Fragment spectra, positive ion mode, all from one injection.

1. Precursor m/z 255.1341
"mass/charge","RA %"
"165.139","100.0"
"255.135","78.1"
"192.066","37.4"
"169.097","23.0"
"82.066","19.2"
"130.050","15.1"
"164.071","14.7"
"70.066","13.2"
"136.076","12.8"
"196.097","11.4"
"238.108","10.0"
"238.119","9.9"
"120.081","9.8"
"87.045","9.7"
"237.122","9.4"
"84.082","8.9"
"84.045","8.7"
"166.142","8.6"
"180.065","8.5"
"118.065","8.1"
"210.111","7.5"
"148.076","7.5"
Ion formula C12H19N2O4+; adduct and structure open. Confidence 0.98. Elutes at 2.4 min.
Fragment ions: 70.066 = C4H8N+ (loss of C8H11NO4); 82.066 = C5H8N+ (loss of C7H11NO4); 84.045 = C4H6NO+ (loss of C8H13NO3); 84.082 = C5H10N+ (loss of C7H9NO4); 87.045 = C4H7O2+ (loss of C8H12N2O2); 118.065 = C8H8N+ (loss of C4H11NO4); 120.081 = C8H10N+ (loss of C4H9NO4); 130.050 = C5H8NO3+ (loss of C7H11NO); 136.076 = C8H10NO+ (loss of C4H9NO3); 148.076 = C9H10NO+ (loss of C3H9NO3); 164.071 = C9H10NO2+ (loss of C3H9NO2); 165.139 = C10H17N2+ (loss of C2H2O4); 169.097 = C8H13N2O2+ (loss of C4H6O2); 180.065 = C9H10NO3+ (loss of C3H9NO); 192.066 = C10H10NO3+ (loss of C2H9NO); 238.108 = C12H16NO4+ (loss of NH3); 255.135 = C12H19N2O4+ (precursor)

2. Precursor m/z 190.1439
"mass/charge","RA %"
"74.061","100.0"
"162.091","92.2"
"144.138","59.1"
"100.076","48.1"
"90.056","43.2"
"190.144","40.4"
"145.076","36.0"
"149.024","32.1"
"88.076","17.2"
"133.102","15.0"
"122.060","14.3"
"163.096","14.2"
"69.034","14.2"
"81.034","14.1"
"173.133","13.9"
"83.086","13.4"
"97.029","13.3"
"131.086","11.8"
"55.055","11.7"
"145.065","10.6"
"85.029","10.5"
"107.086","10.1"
C9H20NO3+; most likely C9H19NO3 as [M+H]+. No structure assigned. Likely class: Carboxylic acids and derivatives. Confidence 0.96. Elutes at 2.5 min.
Fragment ions: 55.055 = C4H7+ (loss of C5H13NO3); 69.034 = C4H5O+ (loss of C5H15NO2); 74.061 = C3H8NO+ (loss of C6H12O2); 81.034 = C5H5O+ (loss of C4H15NO2); 83.086 = C6H11+ (loss of C3H9NO3); 85.029 = C4H5O2+ (loss of C5H15NO); 88.076 = C4H10NO+ (loss of C5H10O2); 90.056 = C3H8NO2+ (loss of C6H12O); 97.029 = C5H5O2+ (loss of C4H15NO); 100.076 = C5H10NO+ (loss of C4H10O2); 107.086 = C8H11+ (loss of CH9NO3); 144.138 = C8H18NO+ (loss of CH2O2); 190.144 = C9H20NO3+ (precursor)

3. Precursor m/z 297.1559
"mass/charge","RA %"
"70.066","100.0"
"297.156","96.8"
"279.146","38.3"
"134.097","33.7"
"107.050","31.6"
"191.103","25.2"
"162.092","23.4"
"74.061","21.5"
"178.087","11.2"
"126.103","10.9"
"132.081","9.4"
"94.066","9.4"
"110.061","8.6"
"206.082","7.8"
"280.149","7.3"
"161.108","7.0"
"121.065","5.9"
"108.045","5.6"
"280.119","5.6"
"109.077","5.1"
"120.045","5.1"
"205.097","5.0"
Best ion formula, uncertain: C13H21N4O4+. Confidence 0.56. Elutes at 2.5 min.
Structure candidates for C13H20N4O4 [M+H]+, most likely first: CNC(=N)NCCCC(C(=O)O)n1c(C=O)ccc1CO (in silico) (13%); not listed (87%)
Fragment ions: 70.066 = C4H8N+; 74.061 = C3H8NO+; 94.066 = C6H8N+; 107.050 = C7H7O+ (loss of C6H14N4O3); 108.045 = C6H6NO+ (loss of C7H15N3O3); 109.077 = C6H9N2+ (loss of C7H12N2O4); 110.061 = C6H8NO+ (loss of C7H13N3O3); 120.045 = C7H6NO+ (loss of C6H15N3O3); 121.065 = C8H9O+ (loss of C5H12N4O3); 126.103 = C6H12N3+ (loss of C7H9NO4); 132.081 = C9H10N+ (loss of C4H11N3O4); 134.097 = C9H12N+ (loss of C4H9N3O4); 161.108 = C10H13N2+ (loss of C3H8N2O4); 162.092 = C10H12NO+ (loss of C3H9N3O3); 178.087 = C10H12NO2+ (loss of C3H9N3O2); 191.103 = C7H15N2O4+ (loss of C6H6N2); 205.097 = C11H13N2O2+ (loss of C2H8N2O2); 206.082 = C11H12NO3+ (loss of C2H9N3O); 279.146 = C13H19N4O3+ (loss of H2O); 297.156 = C13H21N4O4+ (precursor)

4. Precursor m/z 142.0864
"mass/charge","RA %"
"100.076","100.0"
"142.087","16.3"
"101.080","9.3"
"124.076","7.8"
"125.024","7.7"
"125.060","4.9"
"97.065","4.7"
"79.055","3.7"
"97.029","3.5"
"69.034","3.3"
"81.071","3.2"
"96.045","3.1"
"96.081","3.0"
Ion formula C7H12NO2+; adduct and structure open. Confidence 1.00. Elutes at 2.4 min.
Fragment ions: 97.065 = C6H9O+ (loss of CH3NO); 100.076 = C5H10NO+ (loss of C2H2O); 124.076 = C7H10NO+ (loss of H2O); 125.060 = C7H9O2+ (loss of NH3); 142.087 = C7H12NO2+ (precursor)

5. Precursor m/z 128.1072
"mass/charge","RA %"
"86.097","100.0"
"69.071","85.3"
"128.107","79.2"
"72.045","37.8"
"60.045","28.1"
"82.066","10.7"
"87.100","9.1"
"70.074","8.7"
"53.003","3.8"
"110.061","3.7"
Ion formula C7H14NO+; adduct and structure open. Confidence 1.00. Elutes at 2.3 min.
Fragment ions: 60.045 = C2H6NO+ (loss of C5H8); 69.071 = C5H9+ (loss of C2H5NO); 72.045 = C3H6NO+ (loss of C4H8); 82.066 = C5H8N+ (loss of C2H6O); 86.097 = C5H12N+ (loss of C2H2O); 128.107 = C7H14NO+ (precursor)

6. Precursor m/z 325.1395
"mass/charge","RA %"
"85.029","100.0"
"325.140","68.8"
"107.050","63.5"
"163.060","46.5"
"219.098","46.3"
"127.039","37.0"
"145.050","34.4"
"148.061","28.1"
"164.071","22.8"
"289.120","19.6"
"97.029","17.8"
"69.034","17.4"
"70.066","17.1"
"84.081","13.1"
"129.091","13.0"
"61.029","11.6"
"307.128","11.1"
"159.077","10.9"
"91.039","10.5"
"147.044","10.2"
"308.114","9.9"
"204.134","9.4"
Ion formula C15H21N2O6+; adduct and structure open. Confidence 0.98. Elutes at 2.3 min.
Fragment ions: 61.029 = C2H5O2+; 69.034 = C4H5O+; 70.066 = C4H8N+; 84.081 = C5H10N+; 85.029 = C4H5O2+; 91.039 = C3H7O3+; 97.029 = C5H5O2+; 107.050 = C7H7O+; 127.039 = C6H7O3+ (loss of C9H14N2O3); 129.091 = C7H13O2+ (loss of C8H8N2O4); 145.050 = C6H9O4+ (loss of C9H12N2O2); 147.044 = C9H7O2+ (loss of C6H14N2O4); 148.061 = C5H10NO4+ (loss of C10H11NO2); 159.077 = C6H11N2O3+ (loss of C9H10O3); 163.060 = C6H11O5+ (loss of C9H10N2O); 164.071 = C9H10NO2+ (loss of C6H11NO4); 219.098 = C8H15N2O5+ (loss of C7H6O); 289.120 = C15H17N2O4+ (loss of 2 H2O); 308.114 = C15H18NO6+ (loss of NH3); 325.140 = C15H21N2O6+ (precursor)

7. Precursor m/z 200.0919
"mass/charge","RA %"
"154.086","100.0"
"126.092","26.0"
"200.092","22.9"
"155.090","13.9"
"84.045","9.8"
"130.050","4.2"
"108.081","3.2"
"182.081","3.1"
Ion formula C9H14NO4+; adduct and structure open. Confidence 1.00. Elutes at 2.5 min.
Fragment ions: 84.045 = C4H6NO+ (loss of C5H8O3); 126.092 = C7H12NO+ (loss of C2H2O3); 130.050 = C5H8NO3+ (loss of C4H6O); 154.086 = C8H12NO2+ (loss of CH2O2); 200.092 = C9H14NO4+ (precursor)

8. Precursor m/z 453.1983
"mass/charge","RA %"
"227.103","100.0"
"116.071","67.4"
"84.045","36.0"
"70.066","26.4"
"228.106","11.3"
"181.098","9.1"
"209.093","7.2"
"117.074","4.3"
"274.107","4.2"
Ion formula C20H29N4O8+; adduct and structure open. Confidence 0.93. Elutes at 2.5 min.
Fragment ions: 70.066 = C4H8N+; 84.045 = C4H6NO+; 116.071 = C5H10NO2+; 181.098 = C9H13N2O2+; 209.093 = C10H13N2O3+; 227.103 = C10H15N2O4+

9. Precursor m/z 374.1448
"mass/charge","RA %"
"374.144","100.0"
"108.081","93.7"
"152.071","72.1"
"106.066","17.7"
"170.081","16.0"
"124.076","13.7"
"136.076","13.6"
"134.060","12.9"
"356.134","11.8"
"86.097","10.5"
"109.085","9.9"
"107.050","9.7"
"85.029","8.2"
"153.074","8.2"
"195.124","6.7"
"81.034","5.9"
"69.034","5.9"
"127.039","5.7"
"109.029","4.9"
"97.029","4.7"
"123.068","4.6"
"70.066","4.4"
Ion formula C16H24NO9+; adduct and structure open. Likely class: Pyridines and derivatives. Confidence 1.00. Elutes at 2.4 min.
Fragment ions: 69.034 = C4H5O+; 70.066 = C4H8N+; 81.034 = C5H5O+; 85.029 = C4H5O2+; 86.097 = C5H12N+; 97.029 = C5H5O2+; 106.066 = C7H8N+; 107.050 = C7H7O+; 108.081 = C7H10N+; 109.029 = C6H5O2+; 124.076 = C7H10NO+; 127.039 = C6H7O3+; 134.060 = C8H8NO+; 136.076 = C8H10NO+; 152.071 = C8H10NO2+; 170.081 = C8H12NO3+; 195.124 = C8H19O5+ (loss of C8H5NO4); 374.144 = C16H24NO9+ (precursor)

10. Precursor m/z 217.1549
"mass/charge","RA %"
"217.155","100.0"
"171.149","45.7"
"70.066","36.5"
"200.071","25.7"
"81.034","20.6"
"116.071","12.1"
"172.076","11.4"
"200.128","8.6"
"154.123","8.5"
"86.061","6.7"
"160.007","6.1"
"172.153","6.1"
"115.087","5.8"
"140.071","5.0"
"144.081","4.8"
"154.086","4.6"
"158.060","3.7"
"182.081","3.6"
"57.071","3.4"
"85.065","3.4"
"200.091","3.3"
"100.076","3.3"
Ion formula C10H21N2O3+; adduct and structure open. Likely class: Carboxylic acids and derivatives. Confidence 0.95. Elutes at 2.4 min.
Fragment ions: 57.071 = C4H9+ (loss of C6H12N2O3); 70.066 = C4H8N+ (loss of C6H13NO3); 81.034 = C5H5O+ (loss of C5H16N2O2); 85.065 = C5H9O+ (loss of C5H12N2O2); 86.061 = C4H8NO+ (loss of C6H13NO2); 100.076 = C5H10NO+ (loss of C5H11NO2); 115.087 = C5H11N2O+ (loss of C5H10O2); 116.071 = C5H10NO2+ (loss of C5H11NO); 140.071 = C7H10NO2+ (loss of C3H11NO); 154.086 = C8H12NO2+ (loss of C2H9NO); 154.123 = C9H16NO+ (loss of CH5NO2); 171.149 = C9H19N2O+ (loss of CH2O2); 200.128 = C10H18NO3+ (loss of NH3); 217.155 = C10H21N2O3+ (precursor)

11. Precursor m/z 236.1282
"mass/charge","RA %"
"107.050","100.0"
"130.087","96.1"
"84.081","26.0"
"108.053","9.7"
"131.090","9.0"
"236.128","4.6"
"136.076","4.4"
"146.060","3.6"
C13H18NO3+; most likely C13H17NO3 as [M+H]+. No structure assigned. Confidence 0.98. Elutes at 2.4 min.
Fragment ions: 84.081 = C5H10N+ (loss of C8H8O3); 107.050 = C7H7O+ (loss of C6H11NO2); 130.087 = C6H12NO2+ (loss of C7H6O); 136.076 = C8H10NO+ (loss of C5H8O2); 236.128 = C13H18NO3+ (precursor)

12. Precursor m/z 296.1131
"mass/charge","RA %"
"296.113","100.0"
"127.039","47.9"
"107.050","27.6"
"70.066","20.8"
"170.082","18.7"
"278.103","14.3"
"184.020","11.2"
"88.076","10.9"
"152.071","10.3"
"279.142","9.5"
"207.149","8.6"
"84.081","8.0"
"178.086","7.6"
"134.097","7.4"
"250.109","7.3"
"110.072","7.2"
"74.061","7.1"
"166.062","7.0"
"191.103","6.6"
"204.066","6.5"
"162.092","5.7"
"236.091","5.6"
Ion formula C14H18NO6+; adduct and structure open. Confidence 1.00. Elutes at 2.4 min.
Fragment ions: 70.066 = C4H8N+; 74.061 = C3H8NO+; 84.081 = C5H10N+; 88.076 = C4H10NO+; 107.050 = C7H7O+ (loss of C7H11NO5); 127.039 = C6H7O3+ (loss of C8H11NO3); 134.097 = C9H12N+ (loss of C5H6O6); 152.071 = C8H10NO2+ (loss of C6H8O4); 162.092 = C10H12NO+ (loss of C4H6O5); 170.082 = C8H12NO3+ (loss of C6H6O3); 178.086 = C10H12NO2+ (loss of C4H6O4); 204.066 = C11H10NO3+ (loss of C3H8O3); 250.109 = C13H16NO4+ (loss of CH2O2); 278.103 = C14H16NO5+ (loss of H2O); 296.113 = C14H18NO6+ (precursor)

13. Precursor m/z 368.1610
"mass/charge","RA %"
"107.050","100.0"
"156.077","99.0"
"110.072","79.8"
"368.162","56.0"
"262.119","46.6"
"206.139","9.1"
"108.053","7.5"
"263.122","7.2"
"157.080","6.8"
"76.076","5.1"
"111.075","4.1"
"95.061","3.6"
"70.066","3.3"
Formula C20H21N3O4 ([M+H]+), rings plus double bonds: 12. No structure assigned. Elutes at 2.5 min.
Fragment ions: 76.076 = C3H10NO+; 107.050 = C7H7O+; 110.072 = C5H8N3+; 156.077 = C6H10N3O2+; 262.119 = C13H16N3O3+ (loss of C7H6O); 368.162 = C20H22N3O4+ (precursor)

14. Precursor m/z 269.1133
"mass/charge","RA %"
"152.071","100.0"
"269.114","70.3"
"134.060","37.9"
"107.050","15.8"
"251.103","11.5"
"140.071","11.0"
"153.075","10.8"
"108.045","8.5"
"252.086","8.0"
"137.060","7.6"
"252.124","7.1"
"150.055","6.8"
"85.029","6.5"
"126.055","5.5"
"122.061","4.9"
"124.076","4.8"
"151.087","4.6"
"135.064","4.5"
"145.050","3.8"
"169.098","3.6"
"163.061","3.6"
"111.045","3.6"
C12H17N2O5+; most likely C12H16N2O5 as [M+H]+. No structure assigned. Confidence 0.93. Elutes at 2.3 min.
Structure candidates for C12H16N2O5 [M+H]+, most likely first: Cc1ncc(CO)c(CNC(=O)CCC(=O)O)c1O (in silico) (12%); not listed (88%)
Fragment ions: 85.029 = C4H5O2+ (loss of C8H12N2O3); 107.050 = C7H7O+ (loss of C5H10N2O4); 108.045 = C6H6NO+ (loss of C6H11NO4); 122.061 = C7H8NO+ (loss of C5H9NO4); 124.076 = C7H10NO+ (loss of C5H7NO4); 126.055 = C6H8NO2+ (loss of C6H9NO3); 134.060 = C8H8NO+ (loss of C4H9NO4); 137.060 = C8H9O2+ (loss of C4H8N2O3); 140.071 = C7H10NO2+ (loss of C5H7NO3); 150.055 = C8H8NO2+ (loss of C4H9NO3); 151.087 = C8H11N2O+ (loss of C4H6O4); 152.071 = C8H10NO2+ (loss of C4H7NO3); 251.103 = C12H15N2O4+ (loss of H2O); 269.114 = C12H17N2O5+ (precursor)

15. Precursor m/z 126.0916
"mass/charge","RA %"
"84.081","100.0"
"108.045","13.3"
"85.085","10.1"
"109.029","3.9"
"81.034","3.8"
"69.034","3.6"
Ion formula C7H12NO+; adduct and structure open. Confidence 1.00. Elutes at 2.3 min.
Fragment ions: 84.081 = C5H10N+ (loss of C2H2O)

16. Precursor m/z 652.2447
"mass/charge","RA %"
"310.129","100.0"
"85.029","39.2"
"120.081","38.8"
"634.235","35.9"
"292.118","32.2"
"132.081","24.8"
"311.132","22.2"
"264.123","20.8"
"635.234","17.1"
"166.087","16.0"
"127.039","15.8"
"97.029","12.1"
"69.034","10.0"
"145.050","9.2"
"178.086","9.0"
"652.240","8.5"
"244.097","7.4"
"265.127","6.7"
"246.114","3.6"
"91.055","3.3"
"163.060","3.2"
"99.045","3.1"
C27H42NO17+; most likely C27H41NO17 as [M+H]+. No structure assigned. Confidence 0.99. Elutes at 2.4 min.
Fragment ions: 69.034 = C4H5O+; 85.029 = C4H5O2+; 97.029 = C5H5O2+; 120.081 = C8H10N+; 127.039 = C6H7O3+; 132.081 = C9H10N+; 145.050 = C6H9O4+; 166.087 = C9H12NO2+; 178.086 = C10H12NO2+; 264.123 = C14H18NO4+; 292.118 = C15H18NO5+; 310.129 = C15H20NO6+; 634.235 = C27H40NO16+ (loss of H2O)

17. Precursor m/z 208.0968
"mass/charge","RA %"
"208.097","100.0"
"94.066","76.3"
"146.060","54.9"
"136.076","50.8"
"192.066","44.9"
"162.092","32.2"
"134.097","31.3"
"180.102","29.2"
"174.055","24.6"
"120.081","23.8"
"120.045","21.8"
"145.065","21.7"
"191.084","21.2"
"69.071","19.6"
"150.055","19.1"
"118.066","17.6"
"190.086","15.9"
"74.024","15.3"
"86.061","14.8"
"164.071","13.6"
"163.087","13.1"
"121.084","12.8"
C11H14NO3+; most likely C11H13NO3 as [M+H]+. No structure assigned. Confidence 0.78. Elutes at 2.3 min.
Fragment ions: 69.071 = C5H9+ (loss of C6H5NO3); 74.024 = C2H4NO2+ (loss of C9H10O); 86.061 = C4H8NO+ (loss of C7H6O2); 94.066 = C6H8N+ (loss of C5H6O3); 118.066 = C8H8N+ (loss of C3H6O3); 120.045 = C7H6NO+ (loss of C4H8O2); 120.081 = C8H10N+ (loss of C3H4O3); 134.097 = C9H12N+ (loss of C2H2O3); 136.076 = C8H10NO+ (loss of C3H4O2); 145.065 = C10H9O+ (loss of CH5NO2); 146.060 = C9H8NO+ (loss of C2H6O2); 150.055 = C8H8NO2+ (loss of C3H6O); 162.092 = C10H12NO+ (loss of CH2O2); 164.071 = C9H10NO2+ (loss of C2H4O); 174.055 = C10H8NO2+ (loss of CH6O); 180.102 = C10H14NO2+ (loss of CO); 190.086 = C11H12NO2+ (loss of H2O); 192.066 = C10H10NO3+ (loss of CH4); 208.097 = C11H14NO3+ (precursor)

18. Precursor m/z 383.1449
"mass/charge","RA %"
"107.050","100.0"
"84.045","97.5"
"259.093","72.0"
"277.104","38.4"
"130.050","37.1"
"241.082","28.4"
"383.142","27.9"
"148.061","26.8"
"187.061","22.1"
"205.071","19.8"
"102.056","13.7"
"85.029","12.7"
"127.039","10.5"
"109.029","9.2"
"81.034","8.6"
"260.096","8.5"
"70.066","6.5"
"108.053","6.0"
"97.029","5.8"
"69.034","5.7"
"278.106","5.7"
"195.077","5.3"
C17H23N2O8+; most likely C17H22N2O8 as [M+H]+. No structure assigned. Likely class: Carboxylic acids and derivatives. Confidence 0.94. Elutes at 2.4 min.
Fragment ions: 69.034 = C4H5O+; 70.066 = C4H8N+; 81.034 = C5H5O+; 84.045 = C4H6NO+; 85.029 = C4H5O2+; 97.029 = C5H5O2+; 102.056 = C4H8NO2+; 107.050 = C7H7O+; 109.029 = C6H5O2+; 127.039 = C6H7O3+; 130.050 = C5H8NO3+; 148.061 = C5H10NO4+; 187.061 = C8H11O5+ (loss of C9H12N2O3); 195.077 = C9H11N2O3+ (loss of C8H12O5); 205.071 = C8H13O6+ (loss of C9H10N2O2); 241.082 = C10H13N2O5+ (loss of C7H10O3); 259.093 = C10H15N2O6+ (loss of C7H8O2); 277.104 = C10H17N2O7+ (loss of C7H6O)

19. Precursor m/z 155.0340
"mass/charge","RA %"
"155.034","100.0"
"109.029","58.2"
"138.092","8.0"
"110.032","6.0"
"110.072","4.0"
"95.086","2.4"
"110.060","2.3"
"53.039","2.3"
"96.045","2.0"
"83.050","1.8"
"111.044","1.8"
C7H7O4+; most likely C7H6O4 as [M+H]+. No structure assigned. Confidence 0.96. Elutes at 2.5 min.
Fragment ions: 109.029 = C6H5O2+ (loss of CH2O2); 155.034 = C7H7O4+ (precursor)

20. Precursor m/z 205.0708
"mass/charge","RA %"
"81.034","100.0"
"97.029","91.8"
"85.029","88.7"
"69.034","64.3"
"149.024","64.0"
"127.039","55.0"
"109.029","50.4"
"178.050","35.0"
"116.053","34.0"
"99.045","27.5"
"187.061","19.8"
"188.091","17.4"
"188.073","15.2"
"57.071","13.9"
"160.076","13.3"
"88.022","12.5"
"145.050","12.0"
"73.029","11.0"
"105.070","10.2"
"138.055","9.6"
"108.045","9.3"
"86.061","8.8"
Ion formula C8H13O6+; adduct and structure open. Confidence 0.99. Elutes at 2.3 min.
Fragment ions: 57.071 = C4H9+ (loss of C4H4O6); 69.034 = C4H5O+ (loss of C4H8O5); 73.029 = C3H5O2+ (loss of C5H8O4); 81.034 = C5H5O+ (loss of C3H8O5); 85.029 = C4H5O2+ (loss of C4H8O4); 97.029 = C5H5O2+ (loss of C3H8O4); 99.045 = C5H7O2+ (loss of C3H6O4); 109.029 = C6H5O2+ (loss of C2H8O4); 127.039 = C6H7O3+ (loss of C2H6O3); 145.050 = C6H9O4+ (loss of C2H4O2); 187.061 = C8H11O5+ (loss of H2O)

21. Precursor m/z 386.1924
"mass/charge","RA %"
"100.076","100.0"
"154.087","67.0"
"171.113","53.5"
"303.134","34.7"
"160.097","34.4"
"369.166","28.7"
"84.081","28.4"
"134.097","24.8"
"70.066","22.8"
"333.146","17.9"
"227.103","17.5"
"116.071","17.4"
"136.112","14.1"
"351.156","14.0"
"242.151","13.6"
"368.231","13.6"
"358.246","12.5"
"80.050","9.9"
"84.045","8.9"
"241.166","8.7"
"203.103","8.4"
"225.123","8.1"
Best ion formula, uncertain: C17H28N3O7+. Confidence 0.79. Elutes at 2.4 min.
Fragment ions: 70.066 = C4H8N+; 80.050 = C5H6N+; 84.045 = C4H6NO+; 84.081 = C5H10N+; 100.076 = C5H10NO+; 116.071 = C5H10NO2+; 134.097 = C9H12N+; 136.112 = C9H14N+; 154.087 = C8H12NO2+; 160.097 = C7H14NO3+; 171.113 = C8H15N2O2+; 203.103 = C8H15N2O4+ (loss of C9H13NO3); 227.103 = C10H15N2O4+ (loss of C7H13NO3); 242.151 = C11H20N3O3+ (loss of C6H8O4); 303.134 = C16H19N2O4+ (loss of CH9NO3); 333.146 = C17H21N2O5+ (loss of 2 H2O + NH3); 351.156 = C17H23N2O6+ (loss of H2O + NH3)

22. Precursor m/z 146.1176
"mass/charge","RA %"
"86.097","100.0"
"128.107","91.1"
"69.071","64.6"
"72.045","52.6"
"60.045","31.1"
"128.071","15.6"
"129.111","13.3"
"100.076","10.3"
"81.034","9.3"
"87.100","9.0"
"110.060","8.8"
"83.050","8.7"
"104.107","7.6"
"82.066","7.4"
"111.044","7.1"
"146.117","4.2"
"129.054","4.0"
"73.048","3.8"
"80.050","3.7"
Ion formula C7H16NO2+; adduct and structure open. Confidence 1.00. Elutes at 2.4 min.
Fragment ions: 60.045 = C2H6NO+ (loss of C5H10O); 69.071 = C5H9+ (loss of C2H7NO2); 72.045 = C3H6NO+ (loss of C4H10O); 82.066 = C5H8N+ (loss of C2H8O2); 83.050 = C5H7O+ (loss of C2H9NO); 86.097 = C5H12N+ (loss of C2H4O2); 100.076 = C5H10NO+ (loss of C2H6O); 104.107 = C5H14NO+ (loss of C2H2O); 128.107 = C7H14NO+ (loss of H2O); 146.117 = C7H16NO2+ (precursor)

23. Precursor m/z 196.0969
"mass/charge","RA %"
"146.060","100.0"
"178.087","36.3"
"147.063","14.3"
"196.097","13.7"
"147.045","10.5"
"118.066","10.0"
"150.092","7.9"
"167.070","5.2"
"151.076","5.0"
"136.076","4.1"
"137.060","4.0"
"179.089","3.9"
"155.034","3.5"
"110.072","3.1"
C10H14NO3+; most likely C10H13NO3 as [M+H]+. No structure assigned. Confidence 0.98. Elutes at 2.5 min.
Fragment ions: 118.066 = C8H8N+ (loss of C2H6O3); 136.076 = C8H10NO+ (loss of C2H4O2); 137.060 = C8H9O2+ (loss of C2H5NO); 146.060 = C9H8NO+ (loss of CH6O2); 147.045 = C9H7O2+ (loss of CH7NO); 150.092 = C9H12NO+ (loss of CH2O2); 151.076 = C9H11O2+ (loss of CH3NO); 167.070 = C9H11O3+ (loss of CH3N); 178.087 = C10H12NO2+ (loss of H2O); 196.097 = C10H14NO3+ (precursor)

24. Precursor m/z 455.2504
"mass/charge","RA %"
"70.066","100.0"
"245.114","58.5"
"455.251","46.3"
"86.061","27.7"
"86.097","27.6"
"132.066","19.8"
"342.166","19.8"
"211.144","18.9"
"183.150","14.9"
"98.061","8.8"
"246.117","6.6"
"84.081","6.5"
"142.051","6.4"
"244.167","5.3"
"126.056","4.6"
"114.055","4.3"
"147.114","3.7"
C21H35N4O7+; most likely C21H34N4O7 as [M+H]+. No structure assigned. Confidence 1.00. Elutes at 2.4 min.
Fragment ions: 70.066 = C4H8N+; 84.081 = C5H10N+; 86.061 = C4H8NO+; 86.097 = C5H12N+; 98.061 = C5H8NO+; 114.055 = C5H8NO2+; 126.056 = C6H8NO2+; 132.066 = C5H10NO3+; 142.051 = C6H8NO3+; 183.150 = C10H19N2O+; 211.144 = C11H19N2O2+; 244.167 = C11H22N3O3+; 245.114 = C10H17N2O5+; 342.166 = C15H24N3O6+ (loss of C6H11NO); 455.251 = C21H35N4O7+ (precursor)

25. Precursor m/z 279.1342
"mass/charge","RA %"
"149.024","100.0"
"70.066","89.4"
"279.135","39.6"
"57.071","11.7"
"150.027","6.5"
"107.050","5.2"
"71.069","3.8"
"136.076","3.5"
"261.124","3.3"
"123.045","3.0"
C14H19N2O4+; most likely C14H18N2O4 as [M+H]+. No structure assigned. Likely class: Carboxylic acids and derivatives. Confidence 0.95. Elutes at 2.4 min.
Structure candidates for C14H18N2O4 [M+H]+, most likely first: prolyltyrosine, O=C(O)C(Cc1ccc(O)cc1)NC(=O)C1CCCN1 (49%); O=CN(C1CCCN1)C(Cc1ccc(O)cc1)C(=O)O (3%); not listed (48%)
Fragment ions: 57.071 = C4H9+; 70.066 = C4H8N+; 107.050 = C7H7O+ (loss of C7H12N2O3); 149.024 = C8H5O3+ (loss of C6H14N2O); 279.135 = C14H19N2O4+ (precursor)

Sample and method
Species: Cyrtopodium glutiniferum
MS platform: Q Exactive Plus
Preparation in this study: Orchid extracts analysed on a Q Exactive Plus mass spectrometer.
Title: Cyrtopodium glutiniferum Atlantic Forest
